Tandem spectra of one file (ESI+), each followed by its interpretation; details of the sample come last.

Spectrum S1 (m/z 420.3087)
81.0700:94[C6H9+] 95.0856:111[C7H11+] 105.0699:88[C8H9+] 107.0855:99[C8H11+] 109.1012:109[C8H13+] 119.0855:85[C9H11+] 121.1012:91[C9H13+] 136.0757:270[C8H10NO+] 147.1168:113[C11H15+] 159.1170:78[C12H15+] 165.0547:171[C9H9O3+] 165.0911:999[C10H13O2+] 182.0812:254[C9H12NO3+] 201.1637:128[C15H21+] 203.1796:105[C15H23+] 205.1224:280[C13H17O2+] 250.1436:339[C14H20NO3+] 377.2663:94
Identity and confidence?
Formula C25H41NO4, ion [M+H]+. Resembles Tyr-C16:0 (C(CCCCCCCCCCC)CCCC(=O)NC(Cc1ccc(O)cc1)C(=O)O) but not peak for peak; possibly an isomer. Chain, branch and double-bond positions are not determined. Belongs to Organic acids and derivatives > Carboxylic acids and derivatives. RT = 5.5 min

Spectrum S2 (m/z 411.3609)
81.0709:100[C6H9+] 83.0501:70[C5H7O+] 83.0866:155[C6H11+] 95.0856:145[C7H11+] 97.0649:999[C6H9O+] 97.1021:104[C7H13+] 98.0694:67 109.0649:952[C7H9O+] 109.1013:121[C8H13+] 110.0694:105 121.1027:75 123.0819:88 123.1184:77 135.1188:77 149.1345:64 299.2410:69 313.2577:99 411.3622:985[precursor]
Which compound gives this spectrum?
Likely formula C29H46O ([M+H]+, ion C29H47O+). Class: Steroids and steroid derivatives. RT = 7.0 min.
Possible structures for C29H46O [M+H]+ (probability): Stigmasta-4,22-dien-3-one, CCC(C=CC(C)C1CCC2C3CCC4=CC(=O)CCC4(C)C3CCC12C)C(C)C 21% | C=C(CCC(C)C1CCC2C3CCC4=CC(=O)CCC4(C)C3CCC12C)C(C)CC 3% | not listed 76%

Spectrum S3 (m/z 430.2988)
75.0266:188[C3H7S+] 81.0700:54[C6H9+] 95.0856:44[C7H11+] 102.0551:64[C4H8NO2+] 109.1015:34 112.9999:134 119.0856:148[C9H11+] 135.0806:43[C9H11O+] 149.0268:167[C5H9O3S+] 165.0913:55[C10H13O2+] 166.0534:999[C5H12NO3S+] 167.0570:73 169.0261:240 320.2948:144[C21H38NO+] 321.2966:34 366.3006:969[C22H40NO3+ (loss of CH4OS)] 367.3039:263 430.3010:32[precursor]
Annotation?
Likely formula C23H43NO4S ([M+H]+, ion C23H44NO4S+). Class: Carboxylic acids and derivatives. RT = 5.4 min

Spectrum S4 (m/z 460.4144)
81.0701:592[C6H9+] 83.0865:128[C6H11+] 93.0698:368[C7H9+] 95.0855:705[C7H11+] 105.0698:182[C8H9+] 107.0855:649[C8H11+] 109.1013:610[C8H13+] 119.0855:999[C9H11+] 121.1012:485[C9H13+] 123.1167:281[C9H15+] 133.1013:243[C10H13+] 135.0820:138 135.1168:464[C10H15+] 145.1033:142 147.1169:198[C11H15+] 149.1326:253[C11H17+] 161.1344:132 191.1822:134
Best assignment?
Likely formula C30H50O2 ([M+NH4]+, ion C30H54NO2+). Class: Prenol lipids. RT = 6.2 min.
Possible structures for C30H50O2 [M+NH4]+ (probability): diepoxysqualene, CC(=CCCC=C(C)CCC=C(C)CCC1OC1(C)C)CCC=C(C)CCC1OC1(C)C 20% | CC(=CCCC=C(C)CCC1OC1(C)C)CCC=C(C)CCC=C(C)CCC1OC1(C)C 3% | not listed 77%

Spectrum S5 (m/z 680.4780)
81.0701:64[C6H9+] 95.0856:96[C7H11+] 109.1012:69[C8H13+] 327.0775:132[C18H16O4P+] 383.1412:310[C22H24O4P+] 384.1442:67 439.2034:586[C26H32O4P+] 440.2067:188 495.2661:999[C30H40O4P+] 496.2692:382 551.3286:594[C34H48O4P+] 551.5031:351[C38H65NO+•] 552.3320:273 552.5067:185 607.3914:537[C38H56O4P+ (loss of C4H11N)] 608.3949:282 663.4540:347[C42H64O4P+ (loss of NH3)] 664.4576:202[C42H65O4P+•]
Identity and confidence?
Composition C42H67NO4P+; not identified further. Class: Organic phosphoric acids and derivatives. RT = 6.0 min

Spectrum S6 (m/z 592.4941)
79.0544:154[C6H7+] 81.0700:327[C6H9+] 93.0701:199[C7H9+] 95.0856:385[C7H11+] 99.0805:193[C6H11O+] 107.0855:169[C8H11+] 109.1012:159[C8H13+] 121.1026:184 133.1027:187 147.1171:155[C11H15+] 151.1122:258[C10H15O+] 161.1326:181[C12H17+] 165.1279:191[C11H17O+] 277.2160:738[C18H29O2+] 278.2198:153 295.2262:999[C18H31O3+] 296.2307:164 310.3089:254[C20H40NO+]
What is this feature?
Composition C36H66NO5+; not identified further. RT = 6.4 min

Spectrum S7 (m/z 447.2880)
187.0366:999[C9H8NaO3+] 188.0401:111 447.2870:231[precursor]
Identity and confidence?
Likely formula C28H40O3 ([M+Na]+, ion C28H40NaO3+). RT = 6.0 min

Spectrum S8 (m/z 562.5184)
81.0709:260[C6H9+] 93.0700:216[C7H9+] 94.0652:298[C6H8N+] 95.0856:290[C7H11+] 107.0503:187 107.0855:143[C8H11+] 109.1013:134[C8H13+] 121.1013:178[C9H13+] 262.2527:603[C18H32N+] 263.2568:240 264.2682:416[C18H34N+] 266.2844:198[C18H36N+] 280.2679:113 282.2786:422[C18H36NO+] 284.2989:182 300.2899:118[C18H38NO2+] 544.5096:999[C36H66NO2+ (loss of H2O)] 545.5122:472
Identity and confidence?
[M+H]+ of Cer 36:3;O2, C36H67NO3 (rule-based lipid annotation). RT = 6.9 min

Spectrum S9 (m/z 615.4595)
81.0700:28 83.0851:20 95.0855:23 177.0547:70[C10H9O3+] 195.0992:456[C9H16NaO3+] 196.1024:47 213.0758:65[C10H13O5+] 235.1305:221[C12H20NaO3+] 236.1333:29 303.2286:67[C18H32NaO2+] 335.2189:999[C18H32NaO4+] 336.2221:200 615.4598:774[precursor]
What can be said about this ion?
Likely formula C36H64O6 ([M+Na]+, ion C36H64NaO6+). Class: Fatty Acyls. RT = 6.1 min

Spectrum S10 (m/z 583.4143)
81.0701:393 93.0699:506[C7H9+] 95.0856:586[C7H11+] 105.0699:484[C8H9+] 107.0856:689[C8H11+] 109.1012:438[C8H13+] 119.0856:999[C9H11+] 121.1013:647[C9H13+] 133.1013:751[C10H13+] 145.1013:914[C11H13+] 157.1013:624[C12H13+] 159.1169:681[C12H15+] 160.0883:516 171.1169:536[C13H15+] 173.1325:488[C13H17+] 183.1171:394[C14H15+] 197.1326:472[C15H17+] 221.1570:407
What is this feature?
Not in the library, but it fragments like Antheraxanthin (CC(C=CC=C(C)C=CC1=C(C)CC(O)CC1(C)C)=CC=CC=C(C)C=CC=C(C)C=CC12OC1(C)CC(O)CC2(C)C) offset by -2.0157 = -H2. Formula C40H54O3, [M+H]+. The scaffold is a hypothesis. RT = 6.2 min

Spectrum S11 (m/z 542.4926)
79.0544:26 81.0701:48[C6H9+] 91.0543:27 93.0699:35 94.0651:80[C6H8N+] 95.0855:35 105.0699:31 119.0856:26 121.1012:29 133.1013:25 250.2528:61[C17H32N+] 262.2527:999[C18H32N+] 263.2563:216 264.2659:26 280.2629:136[C18H34NO+] 281.2661:25 524.4812:22 542.4927:55[precursor]
Which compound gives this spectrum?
Composition C36H64NO2+; not identified further. RT = 6.6 min

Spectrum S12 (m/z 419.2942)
93.0699:530[C7H9+] 95.0856:320[C7H11+] 105.0699:514[C8H9+] 107.0856:504[C8H11+] 109.0648:558[C7H9O+] 119.0855:999[C9H11+] 121.1012:359[C9H13+] 131.0856:472[C10H11+] 133.1012:551[C10H13+] 143.0858:355[C11H11+] 145.1012:755[C11H13+] 147.1168:287[C11H15+] 157.1014:624[C12H13+] 159.1171:535[C12H15+] 171.1169:377[C13H15+] 173.1326:399[C13H17+] 175.1483:299[C13H19+] 195.1171:270[C15H15+]
What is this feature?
Formula only (level 4): ion C29H39O2+; adduct uncertain. RT = 5.9 min

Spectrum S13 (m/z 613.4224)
81.0702:684[C6H9+] 83.0856:413[C6H11+] 93.0700:802[C7H9+] 95.0855:853[C7H11+] 105.0699:557[C8H9+] 107.0856:827[C8H11+] 109.1014:712[C8H13+] 119.0856:999[C9H11+] 121.1026:705 133.1013:752[C10H13+] 135.1169:622[C10H15+] 145.1013:785[C11H13+] 147.1170:477[C11H15+] 157.1015:577[C12H13+] 159.1170:560[C12H15+] 173.1347:444 175.1485:412[C13H19+] 594.5818:430
What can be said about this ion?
Tentative composition C41H57O4+. RT = 6.0 min

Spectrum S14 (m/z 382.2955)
81.0700:145[C6H9+] 83.0856:59[C6H11+] 93.0699:59[C7H9+] 95.0855:165[C7H11+] 97.1012:61[C7H13+] 102.0550:388[C4H8NO2+] 107.0856:63[C8H11+] 109.1013:156[C8H13+] 120.0656:999[C4H10NO3+] 121.1012:72[C9H13+] 123.1167:61[C9H15+] 133.1012:60[C10H13+] 135.1169:122[C10H15+] 147.1169:163[C11H15+] 149.1326:74[C11H17+] 161.1326:158[C12H17+] 175.1482:66[C13H19+] 254.1387:158[C13H20NO4+]
Best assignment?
Composition C22H40NO4+; not identified further. RT = 5.4 min

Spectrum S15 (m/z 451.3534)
81.0702:64[C6H9+] 86.0974:33 89.0607:67 90.0549:87[C3H8NO2+] 95.0856:67[C7H11+] 109.1013:50[C8H13+] 123.1179:34 133.0861:43 175.1507:39 210.1881:30 257.2260:81[C19H29+] 261.2260:29 334.2718:50 334.3102:999[C22H40NO+] 335.3136:311 339.2952:31 362.3054:239[C23H40NO2+ (loss of C3H7NO2)] 363.3084:82
Which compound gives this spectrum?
Likely formula C26H46N2O4 ([M+H]+, ion C26H47N2O4+). Class: Carboxylic acids and derivatives. RT = 5.6 min

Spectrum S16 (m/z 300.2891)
81.0701:150[C6H9+] 83.0857:115[C6H11+] 85.1013:183[C6H13+] 95.0856:274[C7H11+] 96.0898:21 97.1013:77[C7H13+] 109.1012:135[C8H13+] 111.1181:32 123.1168:68[C9H15+] 137.1345:24 143.0875:20 239.2375:41[C16H31O+ (loss of C2H7NO)] 282.2786:282[C18H36NO+ (loss of H2O)] 283.2336:38 283.2620:765[C18H35O2+ (loss of NH3)] 284.2660:232 284.2964:44 300.2891:999[precursor]
Annotation?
Composition C18H38NO2+; not identified further. Class: Organonitrogen compounds. RT = 5.5 min

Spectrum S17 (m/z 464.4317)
85.1020:88[C6H13+] 89.0598:999 90.0635:43 93.8575:38 95.0862:59[C7H11+] 97.1021:45[C7H13+] 109.1020:66[C8H13+] 111.1182:59 133.0875:427 167.0431:44 195.1250:207 340.3346:54 447.3575:55 447.4141:264
Annotation?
Likely formula C26H54O5 ([M+NH4]+, ion C26H58NO5+). RT = 6.3 min.
Possible structures for C26H54O5 [M+NH4]+ (probability): 2-[2-[2-(2-octadecoxyethoxy)ethoxy]ethoxy]ethanol, CCCCCCCCCCCCCCCCCCOCCOCCOCCOCCO 35% | not listed 65%

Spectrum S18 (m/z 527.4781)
81.0701:43[C6H9+] 95.0855:61[C7H11+] 210.1853:180[C13H24NO+] 229.2274:67[C13H29N2O+] 253.2272:76[C15H29N2O+] 254.2111:320[C15H28NO2+] 255.2145:54 264.2681:45[C18H34N+] 271.2377:999[C15H31N2O2+] 272.2411:179 282.2787:191[C18H36NO+] 300.2889:225[C18H38NO2+] 301.2920:56 318.3000:95[C18H40NO3+] 491.4570:70[C31H59N2O2+ (loss of 2 H2O)] 509.4675:167[C31H61N2O3+ (loss of H2O)] 510.4705:69 527.4780:802[precursor]
What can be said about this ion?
Likely formula C31H62N2O4 ([M+H]+, ion C31H63N2O4+). RT = 5.4 min

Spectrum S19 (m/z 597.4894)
79.0545:361[C6H7+] 81.0700:999[C6H9+] 83.0864:178[C6H11+] 91.0543:223[C7H7+] 93.0699:508[C7H9+] 95.0856:784[C7H11+] 105.0702:205[C8H9+] 107.0857:350[C8H11+] 109.1013:366[C8H13+] 119.0856:195[C9H11+] 121.1028:327 123.1181:161 133.1014:194[C10H13+] 135.1182:173 145.1027:112 147.1185:127 447.3560:112 597.4914:515[precursor]
Best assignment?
Tentative composition C39H65O4+. RT = 6.7 min

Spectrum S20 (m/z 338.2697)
81.0701:548[C6H9+] 83.0856:213[C6H11+] 93.0699:231[C7H9+] 95.0855:677[C7H11+] 97.1012:209[C7H13+] 107.0855:202[C8H11+] 109.1012:405[C8H13+] 121.1011:258[C9H13+] 123.1167:179[C9H15+] 135.1169:163[C10H15+] 136.1121:284[C9H14N+] 166.1591:404[C11H20N+] 182.1173:183[C10H16NO2+] 210.1126:185[C11H16NO3+] 228.1236:233 235.1692:232[C15H23O2+] 296.2579:278[C18H34NO2+ (loss of C2H2O)] 338.2699:999[precursor]
Identity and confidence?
Composition C20H36NO3+; not identified further. RT = 5.4 min

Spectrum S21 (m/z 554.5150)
81.0700:224[C6H9+] 83.0864:107[C6H11+] 95.0855:275[C7H11+] 107.0867:114 109.1014:160[C8H13+] 121.1024:119 256.2633:250[C16H34NO+] 262.2526:663[C18H32N+] 263.2607:113 280.2628:530[C18H34NO+] 281.2698:127 298.2733:359[C18H36NO2+] 299.2820:104 316.2846:209[C18H38NO3+] 518.5029:137 536.5036:999[C34H66NO3+ (loss of H2O)] 537.5068:455 538.5187:117
What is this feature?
Composition C34H68NO4+; not identified further. RT = 6.8 min

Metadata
Sample origin: Zea mays
Mass spectrometer: Q-Exactive
Preparation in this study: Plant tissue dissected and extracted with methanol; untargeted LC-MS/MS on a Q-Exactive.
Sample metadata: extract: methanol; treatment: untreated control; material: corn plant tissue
Data set: Corn-Bacillus Interaction V
Accession: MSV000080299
